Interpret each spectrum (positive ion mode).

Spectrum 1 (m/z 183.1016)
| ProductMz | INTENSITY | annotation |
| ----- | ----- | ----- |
| 99.0439 | 100 | C5H7O2+ (C5H8O lost) |
| 183.1013 | 32 | C10H15O3+ precursor |
| 71.0490 | 25 | C4H7O+ |
| 155.1065 | 15 | C9H15O2+ (CO lost) |
| 125.0596 | 15 | C7H9O2+ (C3H6O lost) |
| 127.0752 | 14 | C7H11O2+ (C3H4O lost) |
| 97.0646 | 14 | C6H9O+ (C4H6O2 lost) |
| 123.0803 | 13 | C8H11O+ (C2H4O2 lost) |
| 165.0909 | 11 | C10H13O2+ (H2O lost) |
| 95.0853 | 10 | C7H11+ (C3H4O3 lost) |
Result: Composition C10H15O3+; not identified further. May be an in-source fragment. Retention 3.2 min.

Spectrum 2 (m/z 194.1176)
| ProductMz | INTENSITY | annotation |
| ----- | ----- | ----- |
| 194.1174 | 100 | C11H16NO2+ precursor |
| 135.0438 | 25 | C8H7O2+ (C3H9N lost) |
| 151.0626 | 9 | C8H9NO2+• |
| 58.0650 | 5 | C3H8N+ |
| 142.9779 | 5 |  |
| 150.1276 | 4 | C10H16N+ (CO2 lost) |
| 107.0489 | 4 | C7H7O+ (C4H9NO lost) |
| 148.1118 | 4 | C10H14N+ (CH2O2 lost) |
| 120.0806 | 3 | C8H10N+ (C3H6O2 lost) |
| 152.0705 | 3 | C8H10NO2+ (C3H6 lost) |
Result: C11H16NO2+; most likely C11H15NO2 as [M+H]+. No structure assigned. Retention 3.1 min.

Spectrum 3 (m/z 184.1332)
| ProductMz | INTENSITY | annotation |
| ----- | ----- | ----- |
| 184.1330 | 100 | C10H18NO2+ precursor |
| 138.0912 | 89 | C8H12NO+ (C2H6O lost) |
| 99.0438 | 67 | C5H7O2+ (C5H11N lost) |
| 100.0472 | 64 |  |
| 124.0755 | 58 | C7H10NO+ (C3H8O lost) |
| 113.9634 | 54 |  |
| 166.0860 | 51 |  |
| 142.0496 | 48 |  |
| 70.0649 | 35 | C4H8N+ |
| 110.0599 | 35 | C6H8NO+ (C4H10O lost) |
Result: Composition C10H18NO2+; not identified further. Retention 3.3 min.

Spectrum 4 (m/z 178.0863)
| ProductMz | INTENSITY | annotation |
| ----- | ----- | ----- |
| 160.0755 | 100 | C10H10NO+ (H2O lost) |
| 178.0860 | 29 | C10H12NO2+ precursor |
| 132.0806 | 13 | C9H10N+ (CH2O2 lost) |
| 117.0570 | 11 | C8H7N+• |
| 145.0520 | 4 |  |
| 149.0833 | 3 |  |
| 91.0540 | 2 |  |
| 150.0911 | 2 |  |
| 130.0649 | 2 |  |
| 134.0962 | 2 |  |
Result: C10H12NO2+; most likely C10H11NO2 as [M+H]+. No structure assigned. Retention 3.3 min.

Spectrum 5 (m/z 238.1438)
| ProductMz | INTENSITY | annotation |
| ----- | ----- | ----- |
| 238.1435 | 100 | C13H20NO3+ precursor |
| 138.0911 | 29 | C8H12NO+ |
| 220.1330 | 23 | C13H18NO2+ (H2O lost) |
| 136.0754 | 15 | C8H10NO+ |
| 178.1224 | 14 | C11H16NO+ (C2H4O2 lost) |
| 96.0804 | 13 | C6H10N+ |
| 192.1380 | 11 | C12H18NO+ (CH2O2 lost) |
| 150.0913 | 9 | C9H12NO+ (C4H8O2 lost) |
| 178.0860 | 8 | C10H12NO2+ (C3H8O lost) |
| 114.0546 | 8 | C5H8NO2+ |
Result: Composition C13H20NO3+; not identified further. Retention 3.4 min.

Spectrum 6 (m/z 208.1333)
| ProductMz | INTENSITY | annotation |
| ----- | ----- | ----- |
| 208.1332 | 100 | C12H18NO2+ precursor |
| 151.0626 | 17 | C8H9NO2+• |
| 84.9594 | 4 |  |
| 190.1589 | 2 |  |
| 164.0705 | 1 | C9H10NO2+ (C3H8 lost) |
| 190.0861 | 1 |  |
| 190.1225 | 1 | C12H16NO+ (H2O lost) |
| 102.9699 | 1 |  |
| 152.0706 | 1 | C8H10NO2+ (C4H8 lost) |
| 149.0597 | 1 | C9H9O2+ (C3H9N lost) |
Result: Composition C12H18NO2+; not identified further. Retention 3.5 min.

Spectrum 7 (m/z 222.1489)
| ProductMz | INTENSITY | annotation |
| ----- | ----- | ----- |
| 222.1486 | 100 | C13H20NO2+ precursor |
| 204.1380 | 41 | C13H18NO+ (H2O lost) |
| 106.0649 | 11 | C7H8N+ |
| 176.1431 | 9 | C12H18N+ (CH2O2 lost) |
| 107.0728 | 4 | C7H9N+• |
| 120.0805 | 3 | C8H10N+ |
| 58.0650 | 3 | C3H8N+ |
| 135.1041 | 2 |  |
| 119.0489 | 2 | C8H7O+ |
| 121.0884 | 2 |  |
Result: Composition C13H20NO2+; not identified further. Retention 3.2 min.

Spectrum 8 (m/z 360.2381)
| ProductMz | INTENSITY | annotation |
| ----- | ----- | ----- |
| 360.2378 | 100 | C18H34NO6+ precursor |
| 288.1804 | 44 | C14H26NO5+ (C4H8O lost) |
| 202.1437 | 34 | C10H20NO3+ |
| 270.1699 | 33 | C14H24NO4+ (C4H10O2 lost) |
| 184.1331 | 24 | C10H18NO2+ |
| 252.1593 | 18 |  |
| 342.2273 | 13 | C18H32NO5+ (H2O lost) |
| 234.1488 | 13 |  |
| 226.1436 | 12 | C12H20NO3+ |
| 174.1124 | 10 | C8H16NO3+ |
Result: C18H34NO6+; most likely C18H33NO6 as [M+H]+. No structure assigned. Retention 3.4 min.

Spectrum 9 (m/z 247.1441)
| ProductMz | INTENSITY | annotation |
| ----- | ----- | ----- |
| 247.1435 | 100 | C14H19N2O2+ precursor |
| 229.1329 | 65 | C14H17N2O+ (H2O lost) |
| 201.1382 | 29 | C13H17N2+ (CH2O2 lost) |
| 229.0965 | 15 |  |
| 124.0864 | 10 |  |
| 161.1068 | 9 | C10H13N2+ (C4H6O2 lost) |
| 187.1110 | 9 | C13H15O+ (CH4N2O lost) |
| 215.0809 | 7 |  |
| 146.1170 | 7 |  |
| 131.0852 | 7 | C10H11+ |
Result: Composition C14H19N2O2+; not identified further. Retention 3.2 min.

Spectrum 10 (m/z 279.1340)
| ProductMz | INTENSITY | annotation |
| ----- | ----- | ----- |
| 261.1233 | 100 | C14H17N2O3+ (H2O lost) |
| 229.0971 | 54 | C13H13N2O2+ (CH6O2 lost) |
| 247.1076 | 32 | C13H15N2O3+ (CH4O lost) |
| 279.1340 | 28 | C14H19N2O4+ precursor |
| 173.1073 | 14 | C11H13N2+ |
| 191.1179 | 6 | C11H15N2O+ (C3H4O3 lost) |
| 233.1285 | 4 | C13H17N2O2+ (CH2O2 lost) |
| 158.0839 | 3 |  |
| 219.1127 | 3 |  |
| 186.0916 | 3 |  |
Result: C14H19N2O4+; most likely C14H18N2O4 as [M+H]+. No structure assigned. Retention 3.3 min.
Structure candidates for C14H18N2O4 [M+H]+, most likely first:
COC(CO)C1=C(N2CC2)C(=O)C(C)=C(N2CC2)C1=O (7%)
COCCNC1=CC(=O)c2c(c(CO)c(C)n2C)C1=O (4%)
other (89%)

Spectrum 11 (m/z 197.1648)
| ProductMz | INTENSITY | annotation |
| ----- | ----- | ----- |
| 197.1646 | 100 | C11H21N2O+ precursor |
| 179.1540 | 48 | C11H19N2+ (H2O lost) |
| 95.0488 | 12 | C6H7O+ |
| 179.1064 | 11 |  |
| 137.0596 | 10 |  |
| 179.1259 | 9 |  |
| 133.1010 | 9 | C10H13+ (CH8N2O lost) |
| 107.0852 | 8 | C8H11+ (C3H10N2O lost) |
| 82.0648 | 8 | C5H8N+ |
| 109.0646 | 8 | C7H9O+ (C4H12N2 lost) |
Result: Best ion formula, uncertain: C11H21N2O+. Retention 3.2 min.

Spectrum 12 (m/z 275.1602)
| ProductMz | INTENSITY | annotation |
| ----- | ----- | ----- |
| 86.0964 | 100 | C5H12N+ |
| 146.1175 | 54 | C7H16NO2+ |
| 84.0443 | 32 | C4H6NO+ |
| 258.1335 | 10 | C12H20NO5+ (NH3 lost) |
| 130.0498 | 10 | C5H8NO3+ |
| 184.1331 | 6 | C10H18NO2+ (C2H5NO3 lost) |
| 275.1600 | 6 | C12H23N2O5+ precursor |
| 198.1124 | 5 | C10H16NO3+ (C2H7NO2 lost) |
| 212.1280 | 5 | C11H18NO3+ (CH5NO2 lost) |
| 69.0698 | 5 |  |
Result: Level 3: related to the [M+H]+ ion of gamma-Glutamylleucine, CC(C)CC(N=C(O)CCC(N)C(=O)O)C(=O)O, with +CH2 (+14.0157 Da). Likely C12H22N2O5, observed as [M+H]+. Probably one more CH2 (methylated form or homolog); the site is not known. Retention 3.4 min.

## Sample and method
Mass spectrometer: Orbitrap Fusion Lumos
Sample metadata: material: algal extract; method: positive mode, MS2, Orbitrap Fusion Lumos
Dataset: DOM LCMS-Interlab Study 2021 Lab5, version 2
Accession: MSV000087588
